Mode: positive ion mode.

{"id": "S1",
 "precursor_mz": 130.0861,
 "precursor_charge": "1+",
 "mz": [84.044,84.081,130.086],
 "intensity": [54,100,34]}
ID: Composition C6H12NO2+; not identified further. Likely class: Carboxylic acids and derivatives. (p = 1.00). RT 0.2 min.
Peaks:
  130.086: C6H12NO2+ precursor
  84.081: C5H10N+ (CH2O2 lost)
  84.044: C4H6NO+ (C2H6O lost)

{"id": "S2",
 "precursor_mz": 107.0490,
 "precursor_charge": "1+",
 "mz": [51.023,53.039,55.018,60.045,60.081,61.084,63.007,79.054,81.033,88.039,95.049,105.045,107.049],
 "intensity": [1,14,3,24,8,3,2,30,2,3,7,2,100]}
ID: Composition C7H7O+; not identified further. May be an in-source fragment. (p = 1.00). RT 0.3 min.
Peaks:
  81.033: C5H5O+ (C2H2 lost)
  79.054: C6H7+ (CO lost)
  55.018: C3H3O+ (C4H4 lost)
  53.039: C4H5+ (C3H2O lost)
  51.023: C4H3+ (C3H4O lost)

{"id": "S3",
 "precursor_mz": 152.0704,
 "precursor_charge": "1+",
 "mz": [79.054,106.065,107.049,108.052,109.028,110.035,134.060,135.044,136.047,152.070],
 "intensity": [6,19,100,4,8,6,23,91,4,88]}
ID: Neutral formula C8H11NO3 ([M+H-H2O]+); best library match Norepinephrine, SMILES NCC(O)c1ccc(O)c(O)c1. (Benzenoids > Phenols). RT 0.3 min.
Peaks:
  152.070: C8H10NO2+ precursor
  135.044: C8H7O2+ (NH3 lost)
  134.060: C8H8NO+ (H2O lost)
  109.028: C6H5O2+ (C2H5N lost)
  107.049: C7H7O+ (CH3NO lost)
  106.065: C7H8N+ (CH2O2 lost)
  79.054: C6H7+ (C2H3NO2 lost)

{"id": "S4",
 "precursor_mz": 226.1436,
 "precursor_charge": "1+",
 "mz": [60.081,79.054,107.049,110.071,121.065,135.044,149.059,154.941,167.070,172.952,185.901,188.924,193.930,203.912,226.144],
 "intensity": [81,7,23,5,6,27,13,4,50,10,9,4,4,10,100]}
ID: Ion C12H20NO3+, likely [M]+ of C12H20NO3; structure open. (p = 0.90). RT 0.4 min.
Peaks:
  226.144: C12H20NO3+ precursor
  167.070: C9H11O3+ (C3H9N lost)
  149.059: C9H9O2+ (C3H11NO lost)
  121.065: C8H9O+ (C4H11NO2 lost)
  107.049: C7H7O+ (C5H13NO2 lost)
  79.054: C6H7+ (C6H13NO3 lost)
  60.081: C3H10N+ (C9H10O3 lost)
Possible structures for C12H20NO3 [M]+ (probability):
  COc1cc(C(O)C[N+](C)(C)C)ccc1O (in silico): 17%
  COc1ccc(C(O)C[N+](C)(C)C)cc1O (in silico): 5%
  none of these: 78%

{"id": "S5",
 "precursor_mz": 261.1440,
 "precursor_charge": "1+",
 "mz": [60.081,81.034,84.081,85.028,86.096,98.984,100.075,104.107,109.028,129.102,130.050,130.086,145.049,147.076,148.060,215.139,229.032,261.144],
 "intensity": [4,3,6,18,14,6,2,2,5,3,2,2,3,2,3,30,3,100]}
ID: Composition C11H21N2O5+; not identified further. (p = 1.00). RT 0.4 min.
Peaks:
  261.144: C11H21N2O5+ precursor
  215.139: C10H19N2O3+ (CH2O2 lost)
  148.060: C5H10NO4+ (C6H11NO lost)
  147.076: C5H11N2O3+ (C6H10O2 lost)
  145.049: C6H9O4+ (C5H12N2O lost)
  130.086: C6H12NO2+ (C5H9NO3 lost)
  130.050: C5H8NO3+ (C6H13NO2 lost)
  129.102: C6H13N2O+ (C5H8O4 lost)
  109.028: C6H5O2+ (C5H16N2O3 lost)
  104.107: C5H14NO+ (C6H7NO4 lost)
  100.075: C5H10NO+ (C6H11NO4 lost)
  86.096: C5H12N+ (C6H9NO5 lost)
  85.028: C4H5O2+ (C7H16N2O3 lost)
  84.081: C5H10N+ (C6H11NO5 lost)
  81.034: C5H5O+ (C6H16N2O4 lost)
  60.081: C3H10N+

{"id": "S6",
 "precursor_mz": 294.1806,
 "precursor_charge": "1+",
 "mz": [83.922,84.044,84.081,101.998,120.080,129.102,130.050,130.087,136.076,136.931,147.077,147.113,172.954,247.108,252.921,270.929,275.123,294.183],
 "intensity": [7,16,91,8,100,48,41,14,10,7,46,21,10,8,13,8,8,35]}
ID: Composition C15H24N3O3+; not identified further. (p = 1.00). RT 0.4 min.
Peaks:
  294.183: C15H24N3O3+ precursor
  147.113: C6H15N2O2+ (C9H9NO lost)
  147.077: C5H11N2O3+ (C10H13N lost)
  136.076: C8H10NO+ (C7H14N2O2 lost)
  130.087: C6H12NO2+ (C9H12N2O lost)
  130.050: C5H8NO3+ (C10H16N2 lost)
  129.102: C6H13N2O+ (C9H11NO2 lost)
  120.080: C8H10N+ (C7H14N2O3 lost)
  84.081: C5H10N+
  84.044: C4H6NO+

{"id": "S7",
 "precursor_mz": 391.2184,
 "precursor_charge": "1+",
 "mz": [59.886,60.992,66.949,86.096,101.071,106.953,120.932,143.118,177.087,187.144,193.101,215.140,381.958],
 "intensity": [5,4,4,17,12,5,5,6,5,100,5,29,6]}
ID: Ion C16H31N4O7+, likely [M+H]+ of C16H30N4O7; structure open. Likely class: Polypeptides. (p = 0.95). RT 0.5 min.
Peaks:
  215.140: C10H19N2O3+ (C6H12N2O4 lost)
  187.144: C9H19N2O2+
  177.087: C6H13N2O4+
  143.118: C7H15N2O+
  101.071: C4H9N2O+
  86.096: C5H12N+

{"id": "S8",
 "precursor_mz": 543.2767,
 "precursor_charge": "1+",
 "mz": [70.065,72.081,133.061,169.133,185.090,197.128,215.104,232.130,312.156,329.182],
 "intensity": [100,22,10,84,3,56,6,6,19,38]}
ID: Ion C23H39N6O9+, likely [M+H]+ of C23H38N6O9; structure open. Likely class: Polypeptides. (p = 1.00). RT 0.6 min.
Peaks:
  329.182: C14H25N4O5+
  312.156: C14H22N3O5+
  215.104: C10H11N6+
  197.128: C10H17N2O2+
  169.133: C9H17N2O+
  133.061: C4H9N2O3+
  72.081: C4H10N+
  70.065: C4H8N+
Possible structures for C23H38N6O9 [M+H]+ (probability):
  CC(C)C(N)C(=O)NC(CC(=O)O)C(=O)N1CCCC1C(=O)NC(C(=O)NC(CC(N)=O)C(=O)O)C(C)C (in silico): 20%
  none of these: 80%

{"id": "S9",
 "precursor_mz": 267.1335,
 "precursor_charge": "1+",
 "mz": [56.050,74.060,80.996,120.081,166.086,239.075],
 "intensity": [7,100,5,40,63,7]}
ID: [M+H]+ of C13H18N2O4: H-Thr-Phe-OH, CC(O)C(N)C(=O)NC(Cc1ccccc1)C(=O)O, or an isomer much like it. (p = 0.92). RT 0.9 min.
Peaks:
  166.086: C9H12NO2+ (C4H7NO2 lost)
  120.081: C8H10N+ (C5H9NO4 lost)
  74.060: C3H8NO+ (C10H11NO3 lost)
  56.050: C3H6N+
Possible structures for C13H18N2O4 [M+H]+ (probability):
  H-Thr-Phe-OH, CC(O)C(N)C(=O)NC(Cc1ccccc1)C(=O)O: 92%
  none of these: 8%

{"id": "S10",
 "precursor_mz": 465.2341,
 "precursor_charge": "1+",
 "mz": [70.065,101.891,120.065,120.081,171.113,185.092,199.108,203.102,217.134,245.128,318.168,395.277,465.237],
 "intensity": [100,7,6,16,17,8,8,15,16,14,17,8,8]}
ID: Ion C22H33N4O7+, likely [M+H]+ of C22H32N4O7; structure open. (p = 0.96). RT 2.1 min.
Peaks:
  465.237: C22H33N4O7+ precursor
  245.128: C14H17N2O2+
  203.102: C8H15N2O4+
  199.108: C9H15N2O3+
  185.092: C8H13N2O3+
  171.113: C8H15N2O2+
  120.081: C8H10N+
  120.065: C4H10NO3+
  70.065: C4H8N+
Possible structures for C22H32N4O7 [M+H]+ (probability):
  CC(O)C(NC(=O)C(NC(=O)C1CCCN1C(=O)C(N)Cc1ccccc1)C(C)O)C(=O)O (in silico): 21%
  none of these: 79%

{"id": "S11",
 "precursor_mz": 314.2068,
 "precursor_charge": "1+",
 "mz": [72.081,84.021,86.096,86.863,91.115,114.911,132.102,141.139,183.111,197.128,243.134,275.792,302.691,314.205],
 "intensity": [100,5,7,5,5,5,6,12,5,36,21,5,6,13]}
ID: Composition C15H28N3O4+; not identified further. (p = 0.99). RT 2.3 min.
Peaks:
  314.205: C15H28N3O4+ precursor
  243.134: C11H19N2O4+ (C4H9N lost)
  197.128: C10H17N2O2+ (C5H11NO2 lost)
  141.139: C8H17N2+ (C7H11NO4 lost)
  132.102: C6H14NO2+ (C9H14N2O2 lost)
  86.096: C5H12N+
  72.081: C4H10N+

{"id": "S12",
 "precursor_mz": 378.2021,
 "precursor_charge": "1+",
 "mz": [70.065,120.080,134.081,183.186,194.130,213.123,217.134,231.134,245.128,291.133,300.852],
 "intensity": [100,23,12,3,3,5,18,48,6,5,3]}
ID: Ion C19H28N3O5+, likely [M+H]+ of C19H27N3O5; structure open. (p = 0.99). RT 2.7 min.
Peaks:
  291.133: C15H19N2O4+ (C4H9NO lost)
  245.128: C14H17N2O2+ (C5H11NO3 lost)
  231.134: C10H19N2O4+ (C9H9NO lost)
  217.134: C13H17N2O+ (C6H11NO4 lost)
  213.123: C10H17N2O3+ (C9H11NO2 lost)
  134.081: C5H12NO3+
  120.080: C8H10N+
  70.065: C4H8N+

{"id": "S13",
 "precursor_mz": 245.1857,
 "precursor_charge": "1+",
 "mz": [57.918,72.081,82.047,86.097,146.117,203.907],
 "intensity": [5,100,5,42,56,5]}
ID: Ion C12H25N2O3+, likely [M+H]+ of C12H24N2O3; structure open. Likely class: Carboxylic acids and derivatives. (p = 0.98). RT 2.7 min.
Peaks:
  146.117: C7H16NO2+ (C5H9NO lost)
  86.097: C5H12N+ (C7H13NO3 lost)
  72.081: C4H10N+ (C8H15NO3 lost)

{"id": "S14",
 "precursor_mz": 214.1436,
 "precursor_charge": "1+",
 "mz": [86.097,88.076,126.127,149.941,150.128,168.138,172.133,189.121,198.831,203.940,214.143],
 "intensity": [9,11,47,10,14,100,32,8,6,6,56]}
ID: Ion C11H20NO3+, likely [M+H]+ of C11H19NO3; structure open. Likely class: Carboxylic acids and derivatives. (p = 0.95). RT 3.9 min.
Peaks:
  214.143: C11H20NO3+ precursor
  172.133: C9H18NO2+ (C2H2O lost)
  168.138: C10H18NO+ (CH2O2 lost)
  150.128: C10H16N+ (CH2O2 + H2O lost)
  126.127: C8H16N+ (C3H4O3 lost)
  88.076: C4H10NO+ (C7H10O2 lost)
  86.097: C5H12N+ (C6H8O3 lost)
Possible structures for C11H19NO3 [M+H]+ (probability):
  4-methyl-2-[[(Z)-4-oxopent-2-en-2-yl]amino]pentanoic acid, CC(=O)C=C(C)NC(CC(C)C)C(=O)O: 30%
  CCC(C)C(NC(C)=CC(C)=O)C(=O)O (in silico): 3%
  none of these: 67%

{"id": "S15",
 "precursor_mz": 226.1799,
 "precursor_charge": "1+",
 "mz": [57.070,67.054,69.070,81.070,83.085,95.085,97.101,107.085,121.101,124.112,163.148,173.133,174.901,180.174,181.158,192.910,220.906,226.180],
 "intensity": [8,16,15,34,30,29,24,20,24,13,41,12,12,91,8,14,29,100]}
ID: Composition C13H24NO2+; not identified further. (p = 1.00). RT 4.3 min.
Peaks:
  226.180: C13H24NO2+ precursor
  181.158: C12H21O+ (CH3NO lost)
  180.174: C12H22N+ (CH2O2 lost)
  173.133: C13H17+ (2 H2O + NH3 lost)
  163.148: C12H19+ (CH5NO2 lost)
  124.112: C8H14N+ (C5H10O2 lost)
  121.101: C9H13+ (C4H11NO2 lost)
  107.085: C8H11+ (C5H13NO2 lost)
  97.101: C7H13+ (C6H11NO2 lost)
  95.085: C7H11+ (C6H13NO2 lost)
  83.085: C6H11+ (C7H13NO2 lost)
  81.070: C6H9+ (C7H15NO2 lost)
  69.070: C5H9+ (C8H15NO2 lost)
  67.054: C5H7+ (C8H17NO2 lost)
  57.070: C4H9+ (C9H15NO2 lost)

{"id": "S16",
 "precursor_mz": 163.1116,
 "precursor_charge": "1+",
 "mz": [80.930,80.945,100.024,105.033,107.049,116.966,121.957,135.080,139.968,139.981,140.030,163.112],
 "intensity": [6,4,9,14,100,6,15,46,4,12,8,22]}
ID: Composition C11H15O+; not identified further. (p = 0.99). RT 4.3 min.
Peaks:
  163.112: C11H15O+ precursor
  135.080: C9H11O+ (C2H4 lost)
  107.049: C7H7O+ (C4H8 lost)
  105.033: C7H5O+ (C4H10 lost)

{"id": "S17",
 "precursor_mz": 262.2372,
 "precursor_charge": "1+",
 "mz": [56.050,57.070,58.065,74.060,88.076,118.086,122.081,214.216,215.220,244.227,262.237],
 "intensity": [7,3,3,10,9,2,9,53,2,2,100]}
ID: Composition C14H32NO3+; not identified further. (p = 0.98). RT 4.3 min.
Peaks:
  262.237: C14H32NO3+ precursor
  244.227: C14H30NO2+ (H2O lost)
  214.216: C13H28NO+ (CH4O2 lost)
  122.081: C4H12NO3+ (C10H20 lost)
  88.076: C4H10NO+ (C10H22O2 lost)
  74.060: C3H8NO+ (C11H24O2 lost)
  58.065: C3H8N+
  57.070: C4H9+
  56.050: C3H6N+

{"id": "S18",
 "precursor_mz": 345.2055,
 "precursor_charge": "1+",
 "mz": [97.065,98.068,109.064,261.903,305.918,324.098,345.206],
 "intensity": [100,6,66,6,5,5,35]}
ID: Composition C21H29O4+; not identified further. Likely class: Steroids and steroid derivatives. (p = 0.99). RT 4.8 min.
Peaks:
  345.206: C21H29O4+ precursor
  109.064: C7H9O+
  97.065: C6H9O+
Possible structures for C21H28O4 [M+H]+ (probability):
  CC12CCC(=O)C=C1CCC1C2CCC2(C)C(C(=O)C(=O)O)CCC12: 16%
  CC12CCC(=O)C=C1CCC1C2CCC2(C)C1CC1OCC(=O)C12O: 14%
  CC(=O)OC1C(=O)CC2C3CCC4=CC(=O)CCC4(C)C3CCC12C: 13%
  CC(=O)OC1CCC2C3CCC4=CC(=O)CCC4(C)C3CCC12C=O: 6%
  CC(=O)C1(O)CC(=O)C2C3CCC4=CC(=O)CCC4(C)C3CCC21C: 6%
  none of these: 45%

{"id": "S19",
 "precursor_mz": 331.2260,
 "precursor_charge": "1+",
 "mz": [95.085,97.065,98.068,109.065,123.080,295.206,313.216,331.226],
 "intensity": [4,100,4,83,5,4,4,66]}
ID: [M+H]+ of 21-hydroxyprogesterone64-85-7 (C21H30O3); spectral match. CC12CCC(=O)C=C1CCC1C2CCC2(C)C(C(=O)CO)CCC12. RT 4.9 min.
Peaks:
  331.226: C21H31O3+ precursor
  313.216: C21H29O2+ (H2O lost)
  295.206: C21H27O+ (2 H2O lost)
  123.080: C8H11O+
  109.065: C7H9O+
  97.065: C6H9O+
  95.085: C7H11+

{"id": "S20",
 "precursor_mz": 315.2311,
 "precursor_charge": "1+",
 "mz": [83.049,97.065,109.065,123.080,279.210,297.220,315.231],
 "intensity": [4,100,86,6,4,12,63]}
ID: C21H30O2, seen as [M+H]+. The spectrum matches progesterone, CC(=O)C1CCC2C3CCC4=CC(=O)CCC4(C)C3CCC12C (MSI level 2). The spectrum does not separate it from CC(=O)C1CCC2C3CC=C4CC(=O)CCC4(C)C3CCC12C. Compound class: Lipids and lipid-like molecules > Steroids and steroid derivatives. RT 5.9 min.
Peaks:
  315.231: C21H31O2+ precursor
  279.210: C21H27+ (2 H2O lost)
  123.080: C8H11O+ (C13H20O lost)
  109.065: C7H9O+
  97.065: C6H9O+
  83.049: C5H7O+

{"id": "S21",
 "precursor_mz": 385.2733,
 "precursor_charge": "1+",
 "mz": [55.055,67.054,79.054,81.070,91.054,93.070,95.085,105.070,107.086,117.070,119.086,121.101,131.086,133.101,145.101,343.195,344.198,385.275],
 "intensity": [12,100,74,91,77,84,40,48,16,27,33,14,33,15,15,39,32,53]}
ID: Composition C25H37O3+; not identified further. (p = 0.99). RT 5.9 min.
Peaks:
  385.275: C25H37O3+ precursor
  145.101: C11H13+
  133.101: C10H13+
  131.086: C10H11+
  121.101: C9H13+
  119.086: C9H11+
  117.070: C9H9+
  107.086: C8H11+
  105.070: C8H9+
  95.085: C7H11+
  93.070: C7H9+
  91.054: C7H7+
  81.070: C6H9+
  79.054: C6H7+
  67.054: C5H7+
  55.055: C4H7+

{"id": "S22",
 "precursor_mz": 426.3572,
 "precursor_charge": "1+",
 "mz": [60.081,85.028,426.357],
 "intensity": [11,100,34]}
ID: acylcarnitine; CAR 18:1; C25H47NO4; [M+H]+. RT 6.8 min.
Peaks:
  426.357: C25H48NO4+ precursor
  85.028: C4H5O2+
  60.081: C3H10N+

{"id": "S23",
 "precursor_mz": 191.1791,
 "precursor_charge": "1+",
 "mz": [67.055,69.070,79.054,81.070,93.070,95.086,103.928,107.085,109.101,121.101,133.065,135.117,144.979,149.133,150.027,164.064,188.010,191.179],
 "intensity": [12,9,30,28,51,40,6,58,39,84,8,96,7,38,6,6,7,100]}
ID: Composition C14H23+; not identified further. (p = 1.00). RT 6.9 min.
Peaks:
  191.179: C14H23+ precursor
  149.133: C11H17+ (C3H6 lost)
  135.117: C10H15+ (C4H8 lost)
  121.101: C9H13+ (C5H10 lost)
  109.101: C8H13+ (C6H10 lost)
  107.085: C8H11+ (C6H12 lost)
  95.086: C7H11+ (C7H12 lost)
  93.070: C7H9+ (C7H14 lost)
  81.070: C6H9+ (C8H14 lost)
  79.054: C6H7+ (C8H16 lost)
  69.070: C5H9+ (C9H14 lost)
  67.055: C5H7+ (C9H16 lost)

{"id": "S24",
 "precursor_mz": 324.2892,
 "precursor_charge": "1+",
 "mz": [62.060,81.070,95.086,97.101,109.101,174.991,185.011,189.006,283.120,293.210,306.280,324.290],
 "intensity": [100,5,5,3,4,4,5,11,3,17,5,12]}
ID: Fragments are those of a N-acylethanolamine. Mass fits NAE 18:2, C20H37NO2, as [M+H]+. RT 6.9 min.
Peaks:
  324.290: C20H38NO2+ precursor
  109.101: C8H13+
  95.086: C7H11+
  81.070: C6H9+
  62.060: C2H8NO+

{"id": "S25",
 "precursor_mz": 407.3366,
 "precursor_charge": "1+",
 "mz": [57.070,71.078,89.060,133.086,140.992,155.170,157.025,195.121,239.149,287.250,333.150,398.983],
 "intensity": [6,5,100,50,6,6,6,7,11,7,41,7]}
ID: Composition C22H47O6+; not identified further. This ion alone may not settle the call. (p = 0.93). RT 7.0 min.
Peaks:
  239.149: C10H23O6+ (C12H24 lost)
  57.070: C4H9+

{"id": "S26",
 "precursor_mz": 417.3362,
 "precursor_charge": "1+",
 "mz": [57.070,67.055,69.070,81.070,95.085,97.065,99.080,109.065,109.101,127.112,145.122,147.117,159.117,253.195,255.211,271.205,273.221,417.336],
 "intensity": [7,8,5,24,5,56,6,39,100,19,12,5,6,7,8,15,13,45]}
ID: Ion C27H45O3+, likely [M+H]+ of C27H44O3; structure open. (p = 0.98). RT 7.0 min.
Peaks:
  417.336: C27H45O3+ precursor
  273.221: C19H29O+ (C8H16O2 lost)
  271.205: C19H27O+ (C8H18O2 lost)
  255.211: C19H27+ (C8H18O3 lost)
  159.117: C12H15+
  147.117: C11H15+
  145.122: C8H17O2+
  127.112: C8H15O+
  109.101: C8H13+
  109.065: C7H9O+
  99.080: C6H11O+
  97.065: C6H9O+
  95.085: C7H11+
  81.070: C6H9+
  69.070: C5H9+
  67.055: C5H7+
  57.070: C4H9+
Possible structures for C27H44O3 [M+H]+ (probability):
  20,22-Dihydroxycholest-4-en-3-one, CC(C)CCC(O)C(C)(O)C1CCC2C3CCC4=CC(=O)CCC4(C)C3CCC21C: 31%
  CC(C(O)CCC(C)(C)O)C1CCC2C3CCC4=CC(=O)CCC4(C)C3CCC12C: 9%
  CC(C)CC(O)CC(C)(O)C1CCC2C3CCC4=CC(=O)CCC4(C)C3CCC21C: 8%
  stachsterol, CC(C)(O)CCCC(C)(O)C1CCC2C3CCC4=CC(=O)CCC4(C)C3CCC21C: 4%
  none of these: 48%

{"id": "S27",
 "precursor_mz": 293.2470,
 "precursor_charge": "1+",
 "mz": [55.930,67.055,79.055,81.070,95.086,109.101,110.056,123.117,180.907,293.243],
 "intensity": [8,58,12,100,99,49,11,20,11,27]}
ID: Composition C19H33O2+; not identified further. Likely class: Fatty Acyls. (p = 1.00). RT 7.0 min.
Peaks:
  123.117: C9H15+ (C10H18O2 lost)
  109.101: C8H13+ (C11H20O2 lost)
  95.086: C7H11+ (C12H22O2 lost)
  81.070: C6H9+
  79.055: C6H7+
  67.055: C5H7+

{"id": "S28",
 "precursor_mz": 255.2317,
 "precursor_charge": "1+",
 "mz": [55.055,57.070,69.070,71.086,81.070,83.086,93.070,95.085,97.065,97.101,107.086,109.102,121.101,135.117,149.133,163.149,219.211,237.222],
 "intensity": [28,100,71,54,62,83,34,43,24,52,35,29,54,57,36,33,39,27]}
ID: Composition C16H31O2+; not identified further. Likely class: Fatty Acyls. (p = 1.00). RT 7.1 min.
Peaks:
  135.117: C10H15+ (C6H16O2 lost)
  121.101: C9H13+ (C7H18O2 lost)
  109.102: C8H13+ (C8H18O2 lost)
  107.086: C8H11+ (C8H20O2 lost)
  97.101: C7H13+ (C9H18O2 lost)
  97.065: C6H9O+ (C10H22O lost)
  95.085: C7H11+ (C9H20O2 lost)
  93.070: C7H9+ (C9H22O2 lost)
  83.086: C6H11+ (C10H20O2 lost)
  81.070: C6H9+ (C10H22O2 lost)
  71.086: C5H11+ (C11H20O2 lost)
  69.070: C5H9+ (C11H22O2 lost)
  57.070: C4H9+ (C12H22O2 lost)
  55.055: C4H7+

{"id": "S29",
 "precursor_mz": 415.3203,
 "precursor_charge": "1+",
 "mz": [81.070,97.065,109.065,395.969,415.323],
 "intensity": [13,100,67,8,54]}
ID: Composition C27H43O3+; not identified further. Likely class: Steroids and steroid derivatives. (p = 1.00). RT 7.1 min.
Peaks:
  415.323: C27H43O3+ precursor
  109.065: C7H9O+
  97.065: C6H9O+
  81.070: C6H9+
Possible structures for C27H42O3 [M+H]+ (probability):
  CC(CO)CCCC(C)C1C(=O)CC2C3CCC4=CC(=O)CCC4(C)C3CCC21C: 18%
  CCCCCCC(=O)OC1CCC2C3C(C)CC4=CC(=O)CCC4(C)C3CCC12C: 10%
  Delta4-dafachronate, CC(CCCC(C)C1CCC2C3CCC4=CC(=O)CCC4(C)C3CCC12C)C(=O)O: 9%
  COC(=O)CCCCC(C)C1CCC2C3CCC4=CC(=O)CCC4(C)C3CCC12C: 7%
  CCCC(CCC)C(=O)OC1CCC2C3CCC4=CC(=O)CCC4(C)C3CCC12C: 5%
  none of these: 51%

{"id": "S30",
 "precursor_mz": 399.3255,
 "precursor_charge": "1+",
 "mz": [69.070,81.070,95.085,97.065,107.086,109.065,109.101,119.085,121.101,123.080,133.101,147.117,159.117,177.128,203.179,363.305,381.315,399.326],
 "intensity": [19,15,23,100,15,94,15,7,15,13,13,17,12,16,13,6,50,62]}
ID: Ion C27H43O2+, likely [M+H]+ of C27H42O2; structure open. Likely class: Steroids and steroid derivatives. (p = 0.93). RT 7.7 min.
Peaks:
  399.326: C27H43O2+ precursor
  381.315: C27H41O+ (H2O lost)
  363.305: C27H39+ (2 H2O lost)
  203.179: C15H23+ (C12H20O2 lost)
  177.128: C12H17O+
  159.117: C12H15+
  147.117: C11H15+
  133.101: C10H13+
  123.080: C8H11O+
  121.101: C9H13+
  119.085: C9H11+
  109.101: C8H13+
  109.065: C7H9O+
  107.086: C8H11+
  97.065: C6H9O+
  95.085: C7H11+
  81.070: C6H9+
  69.070: C5H9+
Possible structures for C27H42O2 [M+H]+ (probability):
  3-oxocholest-4-en-26-al, CC(C=O)CCCC(C)C1CCC2C3CCC4=CC(=O)CCC4(C)C3CCC12C: 13%
  Cholest-4-ene-3,24-dione, CC(C)C(=O)CCC(C)C1CCC2C3CCC4=CC(=O)CCC4(C)C3CCC12C: 7%
  C=CC(C)(C)C(O)C(C)C1CCC2C3CCC4=CC(=O)CCC4(C)C3CCC12C: 4%
  C=CC(C)CC(O)C(C)C1CCC2C3CCC4=CC(=O)CCC4(C)C3CCC12C: 4%
  none of these: 72%

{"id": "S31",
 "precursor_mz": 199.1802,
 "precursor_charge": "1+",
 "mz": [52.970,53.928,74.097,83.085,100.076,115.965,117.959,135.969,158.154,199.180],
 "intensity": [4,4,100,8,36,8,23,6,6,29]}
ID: Ion C11H23N2O+, likely [M+H]+ of C11H22N2O; structure open. (p = 0.98). RT 9.5 min.
Peaks:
  199.180: C11H23N2O+ precursor
  158.154: C9H20NO+ (C2H3N lost)
  100.076: C5H10NO+ (C6H13N lost)
  83.085: C6H11+ (C5H12N2O lost)
  74.097: C4H12N+ (C7H11NO lost)
Possible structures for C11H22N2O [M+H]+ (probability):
  3-cyclohexyl-1,1-diethylurea, CCN(CC)C(=O)NC1CCCCC1: 35%
  none of these: 65%

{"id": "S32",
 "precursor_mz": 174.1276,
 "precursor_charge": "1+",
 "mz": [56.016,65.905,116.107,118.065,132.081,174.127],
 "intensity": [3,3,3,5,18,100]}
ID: Ion C12H16N+, likely [M+H]+ of C12H15N; structure open. (p = 0.90). RT 11.7 min.
Peaks:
  174.127: C12H16N+ precursor
  132.081: C9H10N+ (C3H6 lost)
  118.065: C8H8N+ (C4H8 lost)

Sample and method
Organism or sample type: Mus musculus
Mass spectrometer: Q Exactive
Sex: female
Extract: methanol-water (1:1)
Method: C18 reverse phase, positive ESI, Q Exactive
Material: adrenal gland
Data set: ABX 3D Mouse Plates 17-21
Keywords: Antibiotics, mouse models
